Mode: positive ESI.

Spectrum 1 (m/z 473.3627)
peak_list = {95.086: (6, "C7H11+"), 97.101: (7, "C7H13+"), 107.086: (8, "C8H11+"), 109.101: (5, "C8H13+"), 135.117: (5, "C10H15+"), 223.131: 5, 277.180: (24, "C17H25O3+ loss of C13H24O"), 455.355: 5, 458.124: 6, 473.363: (100, "C30H49O4+ precursor")}
Interpretation: Ion formula C30H49O4+; adduct and structure open. Estimated probability 1.00. Retention 608 s.

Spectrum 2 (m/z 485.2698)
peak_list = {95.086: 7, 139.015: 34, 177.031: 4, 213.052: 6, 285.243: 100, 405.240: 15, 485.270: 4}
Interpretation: Unassigned. Retention 571 s.

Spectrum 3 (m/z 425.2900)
peak_list = {81.070: (17, "C6H9+"), 93.070: (16, "C7H9+"), 95.049: (36, "C6H7O+"), 95.086: (15, "C7H11+"), 105.070: (16, "C8H9+"), 107.086: (15, "C8H11+"), 109.065: (17, "C7H9O+"), 109.101: (100, "C8H13+"), 121.101: (13, "C9H13+"), 155.070: (31, "C8H11O3+")}
Interpretation: Ion C24H41O6+, likely [M+H]+ of C24H40O6; structure open. Estimated probability 0.93. Retention 571 s.

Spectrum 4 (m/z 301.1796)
peak_list = {123.117: (18, "C9H15+ loss of C10H10O3"), 185.096: (18, "C13H13O+ loss of C6H12O2"), 199.112: (18, "C14H15O+ loss of C5H10O2"), 237.128: (19, "C17H17O+ loss of C2H8O2"), 237.164: (20, "C18H21+ loss of CH2O2 + H2O"), 241.122: (20, "C16H17O2+ loss of C3H8O"), 255.175: (22, "C18H23O+ loss of CH2O2"), 283.133: 46, 283.170: (78, "C19H23O2+ loss of H2O"), 301.180: (100, "C19H25O3+ precursor")}
Interpretation: Ion formula C19H25O3+; adduct and structure open. Estimated probability 0.99. Retention 539 s.

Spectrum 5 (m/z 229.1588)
peak_list = {95.086: (22, "C7H11+ loss of C9H10O"), 105.070: (4, "C8H9+ loss of C8H12O"), 107.086: (11, "C8H11+ loss of C8H10O"), 119.086: (7, "C9H11+ loss of C7H10O"), 123.080: (15, "C8H11O+ loss of C8H10"), 131.086: (6, "C10H11+ loss of C6H10O"), 133.065: (71, "C9H9O+ loss of C7H12"), 135.081: (17, "C9H11O+ loss of C7H10"), 211.148: (12, "C16H19+ loss of H2O"), 229.159: (100, "C16H21O+ precursor")}
Interpretation: Ion formula C16H21O+; adduct and structure open. Estimated probability 1.00. Retention 604 s.

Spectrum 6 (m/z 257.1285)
peak_list = {94.065: (2, "C6H8N+ loss of C9H9NO2"), 164.071: (3, "C9H10NO2+ loss of C6H7N"), 169.122: 2, 170.060: (3, "C11H8NO+ loss of C4H9NO"), 172.076: (2, "C11H10NO+ loss of C4H7NO"), 187.087: (14, "C11H11N2O+ loss of C4H6O"), 200.071: (7, "C12H10NO2+ loss of C3H7N"), 215.082: (47, "C12H11N2O2+ loss of C3H6"), 257.129: (100, "C15H17N2O2+ precursor")}
Interpretation: Level 2: IPPD-Q | C15H16N2O2 | [M+H]+ | CC(C)NC1=CC(=O)C(Nc2ccccc2)=CC1=O. Retention 528 s.

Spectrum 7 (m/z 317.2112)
peak_list = {95.086: (17, "C7H11+"), 109.101: (29, "C8H13+"), 121.101: (13, "C9H13+ loss of C11H16O3"), 133.101: (13, "C10H13+ loss of C10H16O3"), 205.159: (17, "C14H21O+ loss of C6H8O2"), 271.206: (41, "C19H27O+ loss of CH2O2"), 285.148: 14, 299.164: 24, 299.201: (29, "C20H27O2+ loss of H2O"), 317.211: (100, "C20H29O3+ precursor")}
Interpretation: Ion formula C20H29O3+; adduct and structure open. Estimated probability 1.00. Retention 606 s.

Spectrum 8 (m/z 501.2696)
peak_list = {83.049: (6, "C5H7O+"), 153.055: (6, "C8H9O3+"), 181.050: (15, "C9H9O4+"), 191.091: (15, "C8H15O5+"), 191.107: (7, "C12H15O2+"), 209.117: (51, "C12H17O3+"), 237.112: (100, "C13H17O4+"), 293.175: (25, "C17H25O4+"), 465.250: (9, "C25H37O8+ loss of 2 H2O"), 483.259: (21, "C25H39O9+ loss of H2O")}
Interpretation: Tentative composition C25H41O10+. Estimated probability 0.84. Retention 499 s.

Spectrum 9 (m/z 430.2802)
peak_list = {83.049: (7, "C5H7O+"), 85.029: (82, "C4H5O2+"), 114.055: 8, 175.112: (20, "C12H15O+"), 203.107: (10, "C13H15O2+"), 219.087: (28, "C9H15O6+"), 221.117: (100, "C13H17O3+"), 277.180: 19, 395.244: (95, "C22H35O6+ loss of H2O + NH3"), 413.253: (8, "C22H37O7+ loss of NH3")}
Interpretation: Ion formula C22H40NO7+; adduct and structure open. Estimated probability 0.91. Retention 517 s.

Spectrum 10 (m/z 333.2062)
peak_list = {95.086: (70, "C7H11+"), 109.101: (45, "C8H13+"), 113.060: (58, "C6H9O2+"), 145.101: (55, "C11H13+ loss of C9H16O4"), 159.117: (85, "C12H15+ loss of C8H14O4"), 287.201: (56, "C19H27O2+ loss of CH2O2"), 315.159: 44, 315.196: (100, "C20H27O3+ loss of H2O"), 316.199: 67, 333.208: (87, "C20H29O4+ precursor")}
Interpretation: Ion formula C20H29O4+; adduct and structure open. Estimated probability 1.00. Retention 520 s.

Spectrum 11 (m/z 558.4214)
peak_list = {85.101: (18, "C6H13+"), 87.044: (8, "C4H7O2+"), 89.060: (100, "C4H9O2+"), 95.086: (11, "C7H11+"), 99.044: (8, "C5H7O2+"), 107.086: (11, "C8H11+"), 109.065: (9, "C7H9O+"), 121.101: (10, "C9H13+"), 133.086: (59, "C6H13O3+"), 177.112: (16, "C8H17O4+")}
Interpretation: Ion C27H60NO10+, likely [M+NH4]+ of C27H56O10; structure open. Estimated probability 0.97. Retention 592 s.
Ranked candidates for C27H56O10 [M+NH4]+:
- CCCCCCCCCOCCOCCOCCOCCOCCOCCOCCOCCOCCO 19%
- not listed 81%

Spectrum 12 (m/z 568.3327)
peak_list = {81.034: (50, "C5H5O+"), 81.070: (19, "C6H9+"), 95.086: (33, "C7H11+"), 109.029: (100, "C6H5O2+"), 109.101: (29, "C8H13+"), 127.039: (69, "C6H7O3+"), 183.175: (34, "C12H23O+"), 184.074: (15, "C9H12O4+•"), 229.071: (82, "C10H13O6+"), 369.228: 30}
Interpretation: Ion C26H50NO12+, likely [M+NH4]+ of C26H46O12; structure open. Estimated probability 0.96. Retention 597 s.

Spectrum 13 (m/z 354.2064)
peak_list = {238.087: (3, "C15H12NO2+ loss of C7H16O"), 252.102: (3, "C16H14NO2+ loss of C6H14O"), 253.110: 3, 254.118: (4, "C16H16NO2+ loss of C6H12O"), 266.118: (7, "C17H16NO2+ loss of C5H12O"), 290.190: (5, "C21H24N+ loss of CH2O2 + H2O"), 308.201: (11, "C21H26NO+ loss of CH2O2"), 318.185: (3, "C22H24NO+ loss of 2 H2O"), 336.196: (50, "C22H26NO2+ loss of H2O"), 354.207: (100, "C22H28NO3+ precursor")}
Interpretation: Ion formula C22H28NO3+; adduct and structure open. Estimated probability 1.00. Retention 607 s.

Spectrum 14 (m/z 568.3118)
peak_list = {81.070: (28, "C6H9+"), 95.049: (32, "C6H7O+"), 95.086: (32, "C7H11+"), 109.065: (30, "C7H9O+"), 135.080: (30, "C9H11O+"), 151.075: (28, "C9H11O2+"), 177.090: (28, "C11H13O2+"), 465.227: (39, "C28H33O6+ loss of CH13NO4"), 483.239: (77, "C28H35O7+ loss of CH11NO3"), 501.249: (100, "C28H37O8+ loss of CH9NO2")}
Interpretation: Ion C29H46NO10+, likely [M+NH4]+ of C29H42O10; structure open. Estimated probability 0.91. Retention 518 s.

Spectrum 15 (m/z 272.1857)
peak_list = {86.060: 4, 100.076: 10, 109.101: (8, "C8H13+ loss of C6H13NO4"), 139.076: (6, "C8H11O2+ loss of C6H15NO2"), 149.133: (5, "C11H17+ loss of C3H9NO4"), 151.148: (5, "C11H19+ loss of C3H7NO4"), 195.138: (100, "C12H19O2+ loss of C2H7NO2"), 237.149: (5, "C14H21O3+ loss of H2O + NH3"), 254.248: 69, 255.159: (70, "C14H23O4+ loss of NH3")}
Interpretation: Ion C14H26NO4+, likely [M+NH4]+ of C14H22O4; structure open. Estimated probability 0.95. Retention 503 s.

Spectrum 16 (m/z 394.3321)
peak_list = {98.097: (16, "C6H12N+"), 116.107: (11, "C6H14NO+"), 156.139: (7, "C9H18NO+"), 174.149: (17, "C9H20NO2+"), 261.222: (3, "C18H29O+ loss of C6H15NO2"), 345.170: 3, 359.186: 3, 376.321: (13, "C24H42NO2+ loss of H2O"), 377.196: 3, 394.332: (100, "C24H44NO3+ precursor")}
Interpretation: Ion C24H44NO3+, likely [M+H]+ of C24H43NO3; structure open. Estimated probability 0.86. Retention 558 s.

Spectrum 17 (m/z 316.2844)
peak_list = {81.070: (5, "C6H9+"), 95.086: (5, "C7H11+"), 98.097: (70, "C6H12N+"), 99.044: (5, "C5H7O2+"), 116.107: (100, "C6H14NO+"), 134.118: (6, "C6H16NO2+ loss of C12H22O"), 183.102: 10, 241.216: (26, "C15H29O2+ loss of C3H9NO"), 316.285: (47, "C18H38NO3+ precursor")}
Interpretation: Ion formula C18H38NO3+; adduct and structure open. Estimated probability 1.00. Retention 550 s.

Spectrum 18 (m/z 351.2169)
peak_list = {95.086: (73, "C7H11+"), 109.101: (32, "C8H13+"), 145.101: (42, "C11H13+"), 147.117: (32, "C11H15+"), 159.117: (49, "C12H15+ loss of C8H16O5"), 205.122: (32, "C13H17O2+ loss of C7H14O3"), 287.200: (62, "C19H27O2+ loss of CH2O2 + H2O"), 315.195: (100, "C20H27O3+ loss of 2 H2O"), 333.207: (52, "C20H29O4+ loss of H2O"), 351.216: (41, "C20H31O5+ precursor")}
Interpretation: Ion formula C20H31O5+; adduct and structure open. Estimated probability 1.00. Retention 521 s.

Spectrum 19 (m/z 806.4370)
peak_list = {85.029: (28, "C4H5O2+"), 91.039: (19, "C3H7O3+"), 95.086: (12, "C7H11+"), 97.029: (16, "C5H5O2+"), 127.039: (20, "C6H7O3+"), 145.050: (30, "C6H9O4+"), 163.060: (20, "C6H11O5+"), 211.206: (20, "C14H27O+"), 285.243: (100, "C17H33O3+"), 303.254: (41, "C17H35O4+")}
Interpretation: Ion C35H68NO19+, likely [M+NH4]+ of C35H64O19; structure open. Estimated probability 0.95. Retention 547 s.

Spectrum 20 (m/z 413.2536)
peak_list = {85.029: (87, "C4H5O2+"), 157.101: (15, "C12H13+"), 161.096: (11, "C11H13O+"), 163.112: (13, "C11H15O+"), 175.112: (29, "C12H15O+"), 179.107: (18, "C11H15O2+"), 219.086: (17, "C9H15O6+ loss of C13H22O"), 221.117: (100, "C13H17O3+ loss of C9H20O4"), 250.157: (16, "C15H22O3+•"), 395.244: (62, "C22H35O6+ loss of H2O")}
Interpretation: Tentative composition C22H37O7+. Estimated probability 0.80. Retention 517 s.

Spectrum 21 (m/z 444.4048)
peak_list = {81.070: (6, "C6H9+"), 89.060: 5, 121.101: (19, "C9H13+"), 133.086: 8, 139.112: (34, "C9H15O+"), 185.117: (35, "C10H17O3+"), 203.128: (100, "C10H19O4+")}
Interpretation: Ion C26H54NO4+, likely [M+NH4]+ of C26H50O4; structure open. Likely class: Fatty Acyls. Estimated probability 0.93. Retention 601 s.
Ranked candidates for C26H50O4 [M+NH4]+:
- bis (2ethylhexyl) sebacate, CCCCC(CC)COC(=O)CCCCCCCCC(=O)OCC(CC)CCCC 22%
- Dioctyl sebacate, CCCCCCCCOC(=O)CCCCCCCCC(=O)OCCCCCCCC 8%
- not listed 70%

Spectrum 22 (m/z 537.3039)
peak_list = {81.070: (7, "C6H9+"), 95.049: (7, "C6H7O+"), 95.085: (7, "C7H11+"), 107.086: (8, "C8H11+"), 119.086: (7, "C9H11+"), 303.193: (8, "C17H28NaO3+"), 321.204: (6, "C17H30NaO4+"), 429.264: (11, "C26H37O5+ loss of CH9NaO4"), 519.294: (47, "C27H44NaO8+ loss of H2O"), 537.305: (100, "C27H46NaO9+ precursor")}
Interpretation: Ion C27H46NaO9+, likely [M+Na]+ of C27H46O9; structure open. Estimated probability 0.95. Retention 573 s.

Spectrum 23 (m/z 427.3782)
peak_list = {81.070: (9, "C6H9+"), 93.070: (6, "C7H9+"), 95.086: (4, "C7H11+"), 97.065: (4, "C6H9O+"), 97.101: (4, "C7H13+"), 121.101: (25, "C9H13+"), 139.112: (43, "C9H15O+"), 149.096: (4, "C10H13O+"), 185.117: (30, "C10H17O3+"), 203.128: (100, "C10H19O4+")}
Interpretation: Ion C26H51O4+, likely [M+H]+ of C26H50O4; structure open. Likely class: Fatty Acyls. Estimated probability 0.99. Retention 607 s.
Ranked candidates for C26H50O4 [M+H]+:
- bis (2ethylhexyl) sebacate, CCCCC(CC)COC(=O)CCCCCCCCC(=O)OCC(CC)CCCC 23%
- Dioctyl sebacate, CCCCCCCCOC(=O)CCCCCCCCC(=O)OCCCCCCCC 9%
- 10-O-(2-ethylhexyl) 1-O-octyl decanedioate, CCCCCCCCOC(=O)CCCCCCCCC(=O)OCC(CC)CCCC 5%
- bis(6-methylheptyl) decanedioate, CC(C)CCCCCOC(=O)CCCCCCCCC(=O)OCCCCCC(C)C 4%
- not listed 59%

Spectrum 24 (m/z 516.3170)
peak_list = {107.086: (13, "C8H11+"), 135.080: (14, "C9H11O+"), 367.227: (17, "C24H31O3+ loss of C2H15NO6"), 371.222: (13, "C23H31O4+ loss of C3H15NO5"), 385.238: (31, "C24H33O4+ loss of C2H13NO5"), 395.222: 34, 413.233: (86, "C25H33O5+ loss of CH13NO4"), 431.243: (100, "C25H35O6+ loss of CH11NO3"), 449.254: (42, "C25H37O7+ loss of CH9NO2"), 463.274: 17}
Interpretation: Ion C26H46NO9+, likely [M+NH4]+ of C26H42O9; structure open. Estimated probability 0.99. Retention 509 s.

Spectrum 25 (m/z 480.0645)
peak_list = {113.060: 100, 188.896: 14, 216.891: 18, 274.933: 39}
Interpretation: Not annotated. Retention 605 s.

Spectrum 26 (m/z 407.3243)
peak_list = {95.049: (8, "C6H7O+"), 95.086: (8, "C7H11+"), 107.086: (6, "C8H11+"), 126.091: (11, "C7H12NO+"), 196.170: (6, "C12H22NO+"), 236.162: (52, "C12H23NNaO2+ loss of C10H21NO"), 335.304: (4, "C19H40N2NaO+ loss of C3H4O2"), 361.248: 5, 389.243: 15, 407.324: (100, "C22H44N2NaO3+ precursor")}
Interpretation: Ion C22H44N2NaO3+, likely [M+Na]+ of C22H44N2O3; structure open. Another ion of the same compound would help confirm this. Estimated probability 0.91. Retention 540 s.

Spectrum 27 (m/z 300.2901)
peak_list = {81.070: (7, "C6H9+"), 89.060: 7, 95.086: (12, "C7H11+"), 99.092: 10, 109.101: (10, "C8H13+ loss of C10H25NO2"), 254.285: (10, "C17H36N+ loss of CH2O2"), 255.196: 10, 270.279: (34, "C17H36NO+ loss of CH2O"), 282.279: (25, "C18H36NO+ loss of H2O"), 300.290: (100, "C18H38NO2+ precursor")}
Interpretation: Ion formula C18H38NO2+; adduct and structure open. Estimated probability 0.98. Retention 585 s.

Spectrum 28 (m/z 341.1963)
peak_list = {107.086: (9, "C8H11+"), 139.039: (8, "C7H7O3+"), 149.096: (6, "C10H13O+ loss of C8H16O5"), 153.091: (10, "C9H13O2+ loss of C9H16O4"), 167.107: (8, "C10H15O2+ loss of C8H14O4"), 195.102: (100, "C11H15O3+ loss of C7H14O3"), 209.154: (98, "C13H21O2+ loss of C5H8O4"), 213.143: 13, 225.112: (15, "C12H17O4+ loss of C6H12O2"), 227.128: (44, "C12H19O4+ loss of C6H10O2")}
Interpretation: Ion C18H29O6+, likely [M+H]+ of C18H28O6; structure open. Estimated probability 0.91. Retention 568 s.

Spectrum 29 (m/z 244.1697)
peak_list = {105.070: (11, "C8H9+ loss of C8H13NO"), 120.081: (14, "C8H10N+ loss of C8H12O"), 129.070: (10, "C10H9+ loss of C6H13NO"), 143.086: (40, "C11H11+ loss of C5H11NO"), 157.101: (30, "C12H13+ loss of C4H9NO"), 197.133: (6, "C15H17+ loss of CH5NO"), 199.148: (100, "C15H19+ loss of CH3NO"), 209.133: (6, "C16H17+ loss of H2O + NH3"), 227.143: (54, "C16H19O+ loss of NH3"), 244.169: (48, "C16H22NO+ precursor")}
Interpretation: Ion C16H22NO+, likely [M+H]+ of C16H21NO; structure open. Estimated probability 0.84. Retention 574 s.

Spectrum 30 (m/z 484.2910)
peak_list = {101.060: (100, "C5H9O2+"), 107.086: (8, "C8H11+"), 135.080: (10, "C9H11O+"), 367.227: (13, "C24H31O3+ loss of CH11NO5"), 385.238: (22, "C24H33O4+ loss of CH9NO4"), 395.222: (29, "C25H31O4+ loss of H11NO4"), 413.233: (80, "C25H33O5+ loss of H9NO3"), 431.244: (80, "C25H35O6+ loss of 2 H2O + NH3"), 449.255: (53, "C25H37O7+ loss of H2O + NH3"), 467.265: (18, "C25H39O8+ loss of NH3")}
Interpretation: Ion C25H42NO8+, likely [M+NH4]+ of C25H38O8; structure open. Estimated probability 0.94. Retention 519 s.

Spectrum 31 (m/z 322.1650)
peak_list = {199.170: 9, 213.128: (14, "C15H17O+ loss of C2H7NO4"), 227.107: (11, "C15H15O2+ loss of C2H9NO3"), 241.123: (9, "C16H17O2+ loss of CH7NO3"), 259.134: (12, "C16H19O3+ loss of CH5NO2"), 259.170: 10, 287.129: (100, "C17H19O4+ loss of H2O + NH3"), 287.164: 18, 305.139: (95, "C17H21O5+ loss of NH3"), 305.175: 27}
Interpretation: Ion C17H24NO5+, likely [M+NH4]+ of C17H20O5; structure open. Estimated probability 0.96. Retention 495 s.

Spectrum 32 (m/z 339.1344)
peak_list = {222.055: (5, "C14H8NO2+ loss of C5H11NO2"), 268.061: (8, "C15H10NO4+ loss of C4H9N"), 307.107: (17, "C18H15N2O3+ loss of CH4O"), 325.119: (100, "C18H17N2O4+ loss of CH2")}
Interpretation: Ion C19H19N2O4+, likely [M+H]+ of C19H18N2O4; structure open. Estimated probability 0.89. Retention 572 s.

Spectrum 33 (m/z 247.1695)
peak_list = {119.086: (8, "C9H11+ loss of C7H12O2"), 124.087: 28, 131.086: (11, "C10H11+ loss of C6H12O2"), 145.101: (53, "C11H13+ loss of C5H10O2"), 159.117: (44, "C12H15+ loss of C4H8O2"), 191.107: (24, "C12H15O2+ loss of C4H8"), 201.164: (40, "C15H21+ loss of CH2O2"), 205.122: (13, "C13H17O2+ loss of C3H6"), 219.174: (10, "C15H23O+ loss of CO"), 247.169: (100, "C16H23O2+ precursor")}
Interpretation: Ion formula C16H23O2+; adduct and structure open. Estimated probability 1.00. Retention 563 s.

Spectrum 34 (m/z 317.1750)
peak_list = {107.086: (29, "C8H11+"), 119.086: (21, "C9H11+ loss of C10H14O4"), 121.101: (19, "C9H13+ loss of C10H12O4"), 233.117: (19, "C14H17O3+ loss of C5H8O"), 257.153: (18, "C17H21O2+ loss of C2H4O2"), 271.169: (32, "C18H23O2+ loss of CH2O2"), 281.154: (19, "C19H21O2+ loss of 2 H2O"), 299.164: (49, "C19H23O3+ loss of H2O"), 299.201: 30, 317.174: (100, "C19H25O4+ precursor")}
Interpretation: Ion formula C19H25O4+; adduct and structure open. Estimated probability 1.00. Retention 566 s.

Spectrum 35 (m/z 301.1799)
peak_list = {175.112: (12, "C12H15O+ loss of C7H10O2"), 199.112: (10, "C14H15O+ loss of C5H10O2"), 237.164: (16, "C18H21+ loss of CH2O2 + H2O"), 240.232: 13, 241.122: (11, "C16H17O2+ loss of C3H8O"), 255.019: 13, 255.138: (12, "C17H19O2+ loss of C2H6O"), 283.134: 13, 283.169: (38, "C19H23O2+ loss of H2O"), 301.180: (100, "C19H25O3+ precursor")}
Interpretation: Ion formula C19H25O3+; adduct and structure open. Estimated probability 1.00. Retention 506 s.

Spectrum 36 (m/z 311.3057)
peak_list = {140.143: (77, "C9H18N+ loss of C10H21NO"), 149.096: (8, "C10H13O+ loss of C9H26N2"), 172.170: (41, "C10H22NO+ loss of C9H17N"), 201.196: (17, "C11H25N2O+ loss of C8H14"), 209.117: 7, 213.196: (7, "C12H25N2O+ loss of C7H14"), 229.159: 9, 247.169: 6, 275.165: 11, 311.306: (100, "C19H39N2O+ precursor")}
Interpretation: Ion C19H39N2O+, likely [M+H]+ of C19H38N2O; structure open. Estimated probability 0.91. Retention 538 s.

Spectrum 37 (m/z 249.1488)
peak_list = {85.065: (54, "C5H9O+ loss of C10H12O2"), 121.101: (16, "C9H13+ loss of C6H8O3"), 135.080: (16, "C9H11O+ loss of C6H10O2"), 149.060: (13, "C9H9O2+ loss of C6H12O"), 175.112: (11, "C12H15O+ loss of C3H6O2"), 179.070: (36, "C10H11O3+ loss of C5H10"), 189.127: 13, 213.128: (8, "C15H17O+ loss of 2 H2O"), 231.138: (100, "C15H19O2+ loss of H2O"), 249.149: (100, "C15H21O3+ precursor")}
Interpretation: Level 3: related to the [M+H-H2O]+ ion of 9a-hydroxy-3,4a,5-trimethyl-5,6,7,8,8a,9-hexahydro-4H-benzo[f][1]benzofuran-2-one, CC1=C2CC3(C)C(C)CCCC3CC2(O)OC1=O, with +O (+15.9949 Da). Ion formula C15H21O3+. The link is tentative. Retention 580 s.

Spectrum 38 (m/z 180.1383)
peak_list = {110.060: (1, "C6H8NO+ loss of C5H10"), 124.076: (19, "C7H10NO+ loss of C4H8"), 137.084: (13, "C8H11NO+•"), 138.091: (2, "C8H12NO+ loss of C3H6"), 180.138: (100, "C11H18NO+ precursor")}
Interpretation: Ion formula C11H18NO+; adduct and structure open. Estimated probability 1.00. Retention 513 s.

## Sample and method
Source given for the study: Ocean Environmental Samples
MS platform: Q Exactive
Method: Q Exactive LC-MS
Project: 220420 PlumesBlooms EnvMetabOrbi
Keywords: Ocean
MassIVE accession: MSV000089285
